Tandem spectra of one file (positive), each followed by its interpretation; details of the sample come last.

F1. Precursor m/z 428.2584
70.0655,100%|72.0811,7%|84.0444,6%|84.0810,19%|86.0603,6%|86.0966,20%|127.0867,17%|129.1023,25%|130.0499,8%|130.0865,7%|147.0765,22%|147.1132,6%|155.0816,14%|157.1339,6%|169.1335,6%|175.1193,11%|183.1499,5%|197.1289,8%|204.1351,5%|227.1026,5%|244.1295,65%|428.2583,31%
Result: Level 4: C21H37N3O4S | [M+H]+. Retention time: 111 s.
Annotated peaks: 70.0655 C4H8N+; 72.0811 C4H10N+; 84.0444 C4H6NO+; 84.0810 C5H10N+; 86.0603 C4H8NO+; 86.0966 C5H12N+; 127.0867 C6H11N2O+; 129.1023 C6H13N2O+; 130.0499 C5H8NO3+; 130.0865 C6H12NO2+; 147.0765 C5H11N2O3+; 147.1132 C6H15N2O2+; 155.0816 C7H11N2O2+; 157.1339 C8H17N2O+; 169.1335 C9H17N2O+; 183.1499 C10H19N2O+; 197.1289 C10H17N2O2+; 204.1351 C8H18N3O3+; 227.1026 C10H15N2O4+; 244.1295 C10H18N3O4+; 428.2583 C21H38N3O4S+ precursor

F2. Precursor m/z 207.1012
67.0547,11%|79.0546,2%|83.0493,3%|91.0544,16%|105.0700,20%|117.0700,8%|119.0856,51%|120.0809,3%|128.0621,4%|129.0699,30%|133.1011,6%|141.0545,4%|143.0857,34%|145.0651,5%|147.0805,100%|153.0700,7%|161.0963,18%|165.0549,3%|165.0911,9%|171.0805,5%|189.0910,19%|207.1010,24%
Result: Composition C12H15O3+; not identified further. Retention time: 204 s.
Annotated peaks: 67.0547 C5H7+; 91.0544 C7H7+; 105.0700 C8H9+; 117.0700 C9H9+; 119.0856 C9H11+; 129.0699 C10H9+; 133.1011 C10H13+; 141.0545 C7H9O3+; 143.0857 C11H11+; 145.0651 C10H9O+; 147.0805 C10H11O+; 153.0700 C12H9+; 161.0963 C11H13O+; 165.0911 C10H13O2+; 171.0805 C12H11O+; 189.0910 C12H13O2+; 207.1010 C12H15O3+ precursor

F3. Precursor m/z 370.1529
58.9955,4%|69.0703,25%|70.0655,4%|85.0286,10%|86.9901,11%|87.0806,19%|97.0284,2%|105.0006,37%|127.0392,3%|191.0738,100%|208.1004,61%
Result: Ion C14H28NO8S+, likely [M+H]+ of C14H27NO8S; structure open. Retention time: 101 s.
Annotated peaks: 58.9955 C2H3S+; 69.0703 C5H9+; 85.0286 C4H5O2+; 86.9901 C3H3OS+; 87.0806 C5H11O+; 105.0006 C3H5O2S+; 191.0738 C8H15O3S+; 208.1004 C8H18NO3S+

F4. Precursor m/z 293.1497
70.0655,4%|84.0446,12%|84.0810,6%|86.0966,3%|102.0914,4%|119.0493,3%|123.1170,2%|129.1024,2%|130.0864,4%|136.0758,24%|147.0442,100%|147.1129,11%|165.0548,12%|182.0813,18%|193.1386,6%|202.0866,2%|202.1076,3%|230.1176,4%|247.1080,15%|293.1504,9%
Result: Ion C15H21N2O4+, likely [M+H]+ of C15H20N2O4; structure open. Retention time: 226 s.
Chance of each structure for C15H20N2O4 [M+H]+: NC(CCCCNC(=O)C=Cc1ccc(O)cc1)C(=O)O (in silico), p=0.13; NCCCCC(NC(=O)C=Cc1ccc(O)cc1)C(=O)O (in silico), p=0.03; something else, p=0.84
Annotated peaks: 70.0655 C4H8N+; 84.0446 C4H6NO+; 84.0810 C5H10N+; 136.0758 C8H10NO+; 147.0442 C9H7O2+; 147.1129 C6H15N2O2+; 165.0548 C9H9O3+; 182.0813 C9H12NO3+; 230.1176 C14H16NO2+; 247.1080 C13H15N2O3+; 293.1504 C15H21N2O4+ precursor

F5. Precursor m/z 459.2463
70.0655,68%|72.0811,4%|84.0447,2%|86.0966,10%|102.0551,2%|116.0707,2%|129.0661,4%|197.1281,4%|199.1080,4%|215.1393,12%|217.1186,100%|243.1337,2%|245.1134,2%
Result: Composition C20H35N4O8+; not identified further. Class: Polypeptides. Retention time: 151 s.
Annotated peaks: 70.0655 C4H8N+; 86.0966 C5H12N+; 197.1281 C10H17N2O2+; 215.1393 C10H19N2O3+; 217.1186 C9H17N2O4+

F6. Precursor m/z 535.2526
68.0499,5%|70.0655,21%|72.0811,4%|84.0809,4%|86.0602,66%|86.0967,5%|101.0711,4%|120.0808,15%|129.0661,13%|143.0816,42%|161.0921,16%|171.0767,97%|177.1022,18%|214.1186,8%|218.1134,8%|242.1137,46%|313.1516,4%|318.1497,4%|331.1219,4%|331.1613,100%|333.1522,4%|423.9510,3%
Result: Ion C24H35N6O8+, likely [M+H]+ of C24H34N6O8; structure open. Retention time: 214 s.
Chance of each structure for C24H34N6O8 [M+H]+: CC(NC(=O)C(C)NC(=O)CNC(=O)C1CC(O)CN1C(=O)C(Cc1ccccc1)NC(=O)CN)C(=O)O (in silico), p=0.19; something else, p=0.81
Annotated peaks: 68.0499 C4H6N+; 70.0655 C4H8N+; 72.0811 C4H10N+; 86.0602 C4H8NO+; 86.0967 C5H12N+; 101.0711 C4H9N2O+; 120.0808 C8H10N+; 129.0661 C5H9N2O2+; 143.0816 C6H11N2O2+; 161.0921 C6H13N2O3+; 171.0767 C7H11N2O3+; 177.1022 C10H13N2O+; 214.1186 C9H16N3O3+; 218.1134 C8H16N3O4+; 242.1137 C10H16N3O4+; 313.1516 C13H21N4O5+; 318.1497 C21H20NO2+; 331.1613 C13H23N4O6+

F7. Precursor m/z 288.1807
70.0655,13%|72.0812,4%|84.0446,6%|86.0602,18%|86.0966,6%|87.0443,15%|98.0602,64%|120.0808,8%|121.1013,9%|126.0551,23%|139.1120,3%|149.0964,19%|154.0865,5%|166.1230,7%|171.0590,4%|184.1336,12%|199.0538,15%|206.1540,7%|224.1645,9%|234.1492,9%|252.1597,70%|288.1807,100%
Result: Ion C14H26NO5+, likely [M+H]+ of C14H25NO5; structure open. Retention time: 256 s.
Annotated peaks: 70.0655 C4H8N+; 72.0812 C4H10N+; 84.0446 C4H6NO+; 86.0602 C4H8NO+; 86.0966 C5H12N+; 87.0443 C4H7O2+; 98.0602 C5H8NO+; 120.0808 C8H10N+; 121.1013 C9H13+; 126.0551 C6H8NO2+; 139.1120 C9H15O+; 149.0964 C10H13O+; 154.0865 C8H12NO2+; 166.1230 C10H16NO+; 184.1336 C10H18NO2+; 206.1540 C13H20NO+; 224.1645 C13H22NO2+; 234.1492 C14H20NO2+; 252.1597 C14H22NO3+; 288.1807 C14H26NO5+ precursor

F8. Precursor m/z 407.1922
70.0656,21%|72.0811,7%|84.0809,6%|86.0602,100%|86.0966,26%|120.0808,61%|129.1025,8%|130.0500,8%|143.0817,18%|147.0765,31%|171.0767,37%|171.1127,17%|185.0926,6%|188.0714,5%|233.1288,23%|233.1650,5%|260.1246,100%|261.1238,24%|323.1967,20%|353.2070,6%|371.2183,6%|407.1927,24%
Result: Ion C19H27N4O6+, likely [M+H]+ of C19H26N4O6; structure open. Retention time: 171 s.
Annotated peaks: 70.0656 C4H8N+; 72.0811 C4H10N+; 84.0809 C5H10N+; 86.0602 C4H8NO+; 86.0966 C5H12N+; 120.0808 C8H10N+; 129.1025 C6H13N2O+; 130.0500 C5H8NO3+; 143.0817 C6H11N2O2+; 147.0765 C5H11N2O3+; 171.0767 C7H11N2O3+; 171.1127 C8H15N2O2+; 185.0926 C8H13N2O3+; 188.0714 C11H10NO2+; 233.1288 C13H17N2O2+; 233.1650 C14H21N2O+; 260.1246 C10H18N3O5+; 261.1238 C14H17N2O3+; 323.1967 C17H27N2O4+; 407.1927 C19H27N4O6+ precursor

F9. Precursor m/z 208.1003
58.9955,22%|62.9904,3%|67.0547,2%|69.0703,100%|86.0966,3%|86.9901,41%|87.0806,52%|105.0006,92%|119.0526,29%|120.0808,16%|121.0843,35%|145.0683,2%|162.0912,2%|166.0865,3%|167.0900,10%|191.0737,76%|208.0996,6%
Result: Composition C8H18NO3S+; not identified further. Retention time: 103 s.
Annotated peaks: 58.9955 C2H3S+; 69.0703 C5H9+; 86.9901 C3H3OS+; 87.0806 C5H11O+; 105.0006 C3H5O2S+; 119.0526 C5H11OS+; 120.0808 C8H10N+; 191.0737 C8H15O3S+; 208.0996 C8H18NO3S+ precursor

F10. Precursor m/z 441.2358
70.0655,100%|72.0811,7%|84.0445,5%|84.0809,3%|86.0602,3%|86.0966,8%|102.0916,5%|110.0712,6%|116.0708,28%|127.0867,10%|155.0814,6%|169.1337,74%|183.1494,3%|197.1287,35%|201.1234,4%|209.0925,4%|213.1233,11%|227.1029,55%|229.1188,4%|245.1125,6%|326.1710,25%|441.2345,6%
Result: Ion C20H33N4O7+, likely [M+H]+ of C20H32N4O7; structure open. Class: Polypeptides. Retention time: 116 s.
Chance of each structure for C20H32N4O7 [M+H]+: CC(C)C(NC(=O)C1CCCN1)C(=O)NC(CCC(=O)O)C(=O)N1CCCC1C(=O)O (in silico), p=0.22; something else, p=0.78
Annotated peaks: 70.0655 C4H8N+; 72.0811 C4H10N+; 84.0445 C4H6NO+; 86.0966 C5H12N+; 102.0916 C5H12NO+; 110.0712 C5H8N3+; 116.0708 C5H10NO2+; 127.0867 C6H11N2O+; 155.0814 C7H11N2O2+; 169.1337 C9H17N2O+; 197.1287 C10H17N2O2+; 213.1233 C10H17N2O3+; 227.1029 C10H15N2O4+; 245.1125 C10H17N2O5+; 326.1710 C15H24N3O5+; 441.2345 C20H33N4O7+ precursor

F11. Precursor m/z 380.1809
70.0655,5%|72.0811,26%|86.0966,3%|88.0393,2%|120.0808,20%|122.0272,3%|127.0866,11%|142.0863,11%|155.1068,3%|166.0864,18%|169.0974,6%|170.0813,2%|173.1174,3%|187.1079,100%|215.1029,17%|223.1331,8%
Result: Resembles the [M+H]+ spectrum of Glu-Val-Phe (CC(C)C(N=C(O)C(N)CCC(=O)O)C(O)=NC(Cc1ccccc1)C(=O)O, m/z 394.1973); the precursor differs by -CH2. 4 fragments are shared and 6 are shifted. So [M+H]+ of C18H25N3O6. Probably one CH2 fewer (demethylated form or lower homolog); the site is not known. The scaffold is a hypothesis. Retention time: 295 s.
Annotated peaks: 72.0811 C4H10N+; 88.0393 C3H6NO2+; 120.0808 C8H10N+; 142.0863 C7H12NO2+; 166.0864 C9H12NO2+; 169.0974 C8H13N2O2+; 187.1079 C8H15N2O3+; 215.1029 C9H15N2O4+

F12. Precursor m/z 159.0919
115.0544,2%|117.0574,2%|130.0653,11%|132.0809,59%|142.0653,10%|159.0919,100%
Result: Ion C10H11N2+, likely [M+H]+ of C10H10N2; structure open. Retention time: 160 s.
Chance of each structure for C10H10N2 [M+H]+: 1,2,3,4-tetrahydropyrrolo[2,3-b]indole, c1ccc2c3c([nH]c2c1)NCC3, p=0.15; something else, p=0.85
Annotated peaks: 130.0653 C9H8N+; 132.0809 C9H10N+; 142.0653 C10H8N+; 159.0919 C10H11N2+ precursor

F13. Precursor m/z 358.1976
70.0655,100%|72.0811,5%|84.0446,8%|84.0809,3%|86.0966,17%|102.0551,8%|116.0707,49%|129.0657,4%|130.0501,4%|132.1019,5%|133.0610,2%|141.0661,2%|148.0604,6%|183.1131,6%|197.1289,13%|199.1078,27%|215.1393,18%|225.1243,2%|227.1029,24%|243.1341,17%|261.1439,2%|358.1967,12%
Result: Composition C16H28N3O6+; not identified further. Retention time: 174 s.
Annotated peaks: 70.0655 C4H8N+; 72.0811 C4H10N+; 84.0446 C4H6NO+; 86.0966 C5H12N+; 102.0551 C4H8NO2+; 116.0707 C5H10NO2+; 132.1019 C6H14NO2+; 148.0604 C5H10NO4+; 183.1131 C9H15N2O2+; 197.1289 C10H17N2O2+; 199.1078 C9H15N2O3+; 215.1393 C10H19N2O3+; 227.1029 C10H15N2O4+; 243.1341 C11H19N2O4+; 358.1967 C16H28N3O6+ precursor

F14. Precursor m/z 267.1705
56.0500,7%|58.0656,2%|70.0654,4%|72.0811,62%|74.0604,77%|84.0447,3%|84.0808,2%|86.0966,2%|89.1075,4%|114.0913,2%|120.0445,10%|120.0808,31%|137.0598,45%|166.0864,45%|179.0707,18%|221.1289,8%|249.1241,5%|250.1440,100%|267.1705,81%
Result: Composition C14H23N2O3+; not identified further. Retention time: 119 s.
Annotated peaks: 56.0500 C3H6N+; 72.0811 C4H10N+; 74.0604 C3H8NO+; 120.0445 C7H6NO+; 120.0808 C8H10N+; 137.0598 C8H9O2+; 166.0864 C9H12NO2+; 179.0707 C10H11O3+; 221.1289 C12H17N2O2+; 250.1440 C14H20NO3+; 267.1705 C14H23N2O3+ precursor

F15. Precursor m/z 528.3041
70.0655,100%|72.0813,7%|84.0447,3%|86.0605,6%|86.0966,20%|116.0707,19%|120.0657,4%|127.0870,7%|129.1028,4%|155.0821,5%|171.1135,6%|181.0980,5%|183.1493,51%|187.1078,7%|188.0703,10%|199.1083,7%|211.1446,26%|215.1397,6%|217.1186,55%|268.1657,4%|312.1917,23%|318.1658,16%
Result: Ion C24H42N5O8+, likely [M+H]+ of C24H41N5O8; structure open. Class: Polypeptides. Retention time: 150 s.
Annotated peaks: 70.0655 C4H8N+; 72.0813 C4H10N+; 86.0605 C4H8NO+; 86.0966 C5H12N+; 116.0707 C5H10NO2+; 127.0870 C6H11N2O+; 129.1028 C6H13N2O+; 155.0821 C7H11N2O2+; 171.1135 C8H15N2O2+; 181.0980 C9H13N2O2+; 183.1493 C10H19N2O+; 187.1078 C8H15N2O3+; 188.0703 C11H10NO2+; 199.1083 C9H15N2O3+; 211.1446 C11H19N2O2+; 215.1397 C10H19N2O3+; 217.1186 C9H17N2O4+; 312.1917 C15H26N3O4+; 318.1658 C13H24N3O6+

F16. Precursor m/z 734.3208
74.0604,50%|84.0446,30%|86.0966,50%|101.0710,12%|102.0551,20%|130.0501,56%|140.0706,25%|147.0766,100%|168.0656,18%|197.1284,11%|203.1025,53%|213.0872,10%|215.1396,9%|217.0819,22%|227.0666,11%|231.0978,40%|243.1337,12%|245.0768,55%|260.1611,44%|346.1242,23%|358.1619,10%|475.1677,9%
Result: Ion C29H48N7O15+, likely [M+H]+ of C29H47N7O15; structure open. Retention time: 143 s.
Annotated peaks: 74.0604 C3H8NO+; 84.0446 C4H6NO+; 86.0966 C5H12N+; 101.0710 C4H9N2O+; 102.0551 C4H8NO2+; 130.0501 C5H8NO3+; 140.0706 C7H10NO2+; 147.0766 C5H11N2O3+; 168.0656 C8H10NO3+; 197.1284 C10H17N2O2+; 203.1025 C8H15N2O4+; 213.0872 C9H13N2O4+; 215.1396 C10H19N2O3+; 217.0819 C8H13N2O5+; 227.0666 C9H11N2O5+; 231.0978 C9H15N2O5+; 243.1337 C11H19N2O4+; 245.0768 C9H13N2O6+; 260.1611 C11H22N3O4+

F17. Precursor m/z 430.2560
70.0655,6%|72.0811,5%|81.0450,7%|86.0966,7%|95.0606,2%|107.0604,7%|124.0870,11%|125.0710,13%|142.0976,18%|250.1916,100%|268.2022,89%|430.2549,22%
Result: Ion C20H36N3O7+, likely [M+H]+ of C20H35N3O7; structure open. Retention time: 303 s.
Chance of each structure for C20H35N3O7 [M+H]+: CCCCCCCC(=O)NC(COC1OC(CO)C(O)C(O)C1O)Cc1cnc[nH]1 (in silico), p=0.22; something else, p=0.78
Annotated peaks: 70.0655 C4H8N+; 72.0811 C4H10N+; 81.0450 C4H5N2+; 86.0966 C5H12N+; 107.0604 C6H7N2+; 124.0870 C6H10N3+; 125.0710 C6H9N2O+; 142.0976 C6H12N3O+; 250.1916 C14H24N3O+; 268.2022 C14H26N3O2+; 430.2549 C20H36N3O7+ precursor

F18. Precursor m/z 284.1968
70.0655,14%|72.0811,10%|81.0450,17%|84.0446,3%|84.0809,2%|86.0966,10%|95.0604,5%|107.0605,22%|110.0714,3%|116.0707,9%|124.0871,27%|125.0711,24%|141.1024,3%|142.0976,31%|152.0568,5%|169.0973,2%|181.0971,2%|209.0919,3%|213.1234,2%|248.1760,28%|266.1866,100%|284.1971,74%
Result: Composition C14H26N3O3+; not identified further. Retention time: 100 s.
Annotated peaks: 70.0655 C4H8N+; 72.0811 C4H10N+; 81.0450 C4H5N2+; 86.0966 C5H12N+; 95.0604 C5H7N2+; 107.0605 C6H7N2+; 116.0707 C5H10NO2+; 124.0871 C6H10N3+; 125.0711 C6H9N2O+; 142.0976 C6H12N3O+; 248.1760 C14H22N3O+; 266.1866 C14H24N3O2+; 284.1971 C14H26N3O3+ precursor

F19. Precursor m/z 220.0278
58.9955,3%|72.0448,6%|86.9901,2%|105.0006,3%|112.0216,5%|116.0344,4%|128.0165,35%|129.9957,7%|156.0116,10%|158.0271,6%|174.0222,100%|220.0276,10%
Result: Ion C7H10NO5S+, likely [M+H]+ of C7H9NO5S; structure open. Retention time: 201 s.
Annotated peaks: 72.0448 C3H6NO+; 112.0216 C5H6NS+; 116.0344 C4H6NO3+; 128.0165 C5H6NOS+; 129.9957 C4H4NO2S+; 156.0116 C6H6NO2S+; 158.0271 C6H8NO2S+; 174.0222 C6H8NO3S+; 220.0276 C7H10NO5S+ precursor

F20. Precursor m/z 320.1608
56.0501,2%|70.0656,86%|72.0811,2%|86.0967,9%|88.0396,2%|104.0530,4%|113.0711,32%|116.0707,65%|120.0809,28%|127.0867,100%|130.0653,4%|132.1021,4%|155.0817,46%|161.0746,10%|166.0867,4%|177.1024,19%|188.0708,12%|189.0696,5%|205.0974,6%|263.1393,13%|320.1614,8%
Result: Composition C16H22N3O4+; not identified further. Retention time: 240 s.
Annotated peaks: 70.0656 C4H8N+; 86.0967 C5H12N+; 113.0711 C5H9N2O+; 116.0707 C5H10NO2+; 120.0809 C8H10N+; 127.0867 C6H11N2O+; 132.1021 C6H14NO2+; 155.0817 C7H11N2O2+; 177.1024 C10H13N2O+; 188.0708 C11H10NO2+; 189.0696 C15H9+; 205.0974 C11H13N2O2+; 263.1393 C14H19N2O3+; 320.1614 C16H22N3O4+ precursor

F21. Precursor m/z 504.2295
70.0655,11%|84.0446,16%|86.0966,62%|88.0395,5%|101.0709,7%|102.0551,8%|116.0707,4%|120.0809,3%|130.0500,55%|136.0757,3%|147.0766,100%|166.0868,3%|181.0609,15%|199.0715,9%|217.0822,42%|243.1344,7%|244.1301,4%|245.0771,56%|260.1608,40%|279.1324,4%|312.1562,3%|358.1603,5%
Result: Ion C20H34N5O10+, likely [M+H]+ of C20H33N5O10; structure open. Retention time: 105 s.
Chance of each structure for C20H33N5O10 [M+H]+: CC(C)CC(NC(=O)C(CCC(=O)O)NC(=O)C(N)CC(=O)O)C(=O)NC(CCC(N)=O)C(=O)O (in silico), p=0.11; CCC(C)C(NC(=O)C(CCC(=O)O)NC(=O)C(N)CC(=O)O)C(=O)NC(CCC(N)=O)C(=O)O (in silico), p=0.03; something else, p=0.86
Annotated peaks: 70.0655 C4H8N+; 84.0446 C4H6NO+; 86.0966 C5H12N+; 88.0395 C3H6NO2+; 101.0709 C4H9N2O+; 102.0551 C4H8NO2+; 130.0500 C5H8NO3+; 147.0766 C5H11N2O3+; 181.0609 C8H9N2O3+; 199.0715 C8H11N2O4+; 217.0822 C8H13N2O5+; 243.1344 C11H19N2O4+; 244.1301 C10H18N3O4+; 245.0771 C9H13N2O6+; 260.1608 C11H22N3O4+; 358.1603 C15H24N3O7+

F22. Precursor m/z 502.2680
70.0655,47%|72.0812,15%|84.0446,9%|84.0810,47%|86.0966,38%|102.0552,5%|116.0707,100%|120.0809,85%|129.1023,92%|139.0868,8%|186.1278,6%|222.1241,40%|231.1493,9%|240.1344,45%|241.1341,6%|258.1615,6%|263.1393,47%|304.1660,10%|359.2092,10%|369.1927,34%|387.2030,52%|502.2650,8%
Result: Ion C25H36N5O6+, likely [M+H]+ of C25H35N5O6; structure open. Retention time: 289 s.
Chance of each structure for C25H35N5O6 [M+H]+: NCCCCC(NC(=O)C1CCC(=O)N1)C(=O)NC(Cc1ccccc1)C(=O)N1CCCC1C(=O)O (in silico), p=0.20; something else, p=0.80
Annotated peaks: 70.0655 C4H8N+; 72.0812 C4H10N+; 84.0446 C4H6NO+; 84.0810 C5H10N+; 86.0966 C5H12N+; 102.0552 C4H8NO2+; 116.0707 C5H10NO2+; 120.0809 C8H10N+; 129.1023 C6H13N2O+; 139.0868 C7H11N2O+; 186.1278 C13H16N+; 222.1241 C11H16N3O2+; 231.1493 C14H19N2O+; 240.1344 C11H18N3O3+; 241.1341 C15H17N2O+; 263.1393 C14H19N2O3+; 304.1660 C16H22N3O3+; 369.1927 C20H25N4O3+; 387.2030 C20H27N4O4+; 502.2650 C25H36N5O6+ precursor

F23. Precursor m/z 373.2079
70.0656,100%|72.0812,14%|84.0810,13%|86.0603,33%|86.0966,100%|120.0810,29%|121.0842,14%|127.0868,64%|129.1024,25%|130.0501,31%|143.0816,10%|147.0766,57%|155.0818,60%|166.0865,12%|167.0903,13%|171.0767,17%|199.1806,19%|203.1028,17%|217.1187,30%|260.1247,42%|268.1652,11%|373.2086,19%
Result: Ion C16H29N4O6+, likely [M+H]+ of C16H28N4O6; structure open. Retention time: 98 s.
Annotated peaks: 70.0656 C4H8N+; 72.0812 C4H10N+; 84.0810 C5H10N+; 86.0603 C4H8NO+; 86.0966 C5H12N+; 120.0810 C8H10N+; 127.0868 C6H11N2O+; 129.1024 C6H13N2O+; 130.0501 C5H8NO3+; 143.0816 C6H11N2O2+; 147.0766 C5H11N2O3+; 155.0818 C7H11N2O2+; 166.0865 C9H12NO2+; 171.0767 C7H11N2O3+; 199.1806 C11H23N2O+; 203.1028 C8H15N2O4+; 217.1187 C9H17N2O4+; 260.1247 C10H18N3O5+; 268.1652 C13H22N3O3+; 373.2086 C16H29N4O6+ precursor

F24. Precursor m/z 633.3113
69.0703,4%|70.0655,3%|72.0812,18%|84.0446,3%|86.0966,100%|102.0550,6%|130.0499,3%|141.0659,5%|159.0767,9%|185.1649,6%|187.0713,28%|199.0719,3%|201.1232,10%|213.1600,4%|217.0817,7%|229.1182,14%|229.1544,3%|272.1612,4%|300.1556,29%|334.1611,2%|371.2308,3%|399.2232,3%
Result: Ion C26H45N6O12+, likely [M+H]+ of C26H44N6O12; structure open. Retention time: 161 s.
Chance of each structure for C26H44N6O12 [M+H]+: CCC(C)C(NC(=O)C(CCC(=O)O)NC(=O)CN)C(=O)NC(C(=O)NC(CCC(=O)O)C(=O)NC(CO)C(=O)O)C(C)C (in silico), p=0.15; something else, p=0.85
Annotated peaks: 69.0703 C5H9+; 72.0812 C4H10N+; 86.0966 C5H12N+; 102.0550 C4H8NO2+; 141.0659 C6H9N2O2+; 159.0767 C6H11N2O3+; 185.1649 C10H21N2O+; 187.0713 C7H11N2O4+; 201.1232 C9H17N2O3+; 217.0817 C8H13N2O5+; 229.1182 C10H17N2O4+; 272.1612 C12H22N3O4+; 300.1556 C13H22N3O5+

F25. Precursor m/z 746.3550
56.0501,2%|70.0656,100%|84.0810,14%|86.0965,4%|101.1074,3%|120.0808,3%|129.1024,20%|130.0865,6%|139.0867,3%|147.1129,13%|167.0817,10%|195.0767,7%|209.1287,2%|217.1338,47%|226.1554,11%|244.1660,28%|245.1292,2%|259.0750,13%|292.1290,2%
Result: Composition C35H52N7O9S+; not identified further. Retention time: 281 s.
Annotated peaks: 70.0656 C4H8N+; 84.0810 C5H10N+; 86.0965 C5H12N+; 129.1024 C6H13N2O+; 130.0865 C6H12NO2+; 147.1129 C6H15N2O2+; 167.0817 C8H11N2O2+; 195.0767 C9H11N2O3+; 217.1338 C13H17N2O+; 226.1554 C11H20N3O2+; 244.1660 C11H22N3O3+

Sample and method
Species: Bacteroides thetaiotaomicron
MS platform: Q Exactive
Extract: C18 SPE, methanol-water (1:1)
Medium: PSB
Treatment: Tomato extract
Time: 72 h
Strain: VPI-5482
Method: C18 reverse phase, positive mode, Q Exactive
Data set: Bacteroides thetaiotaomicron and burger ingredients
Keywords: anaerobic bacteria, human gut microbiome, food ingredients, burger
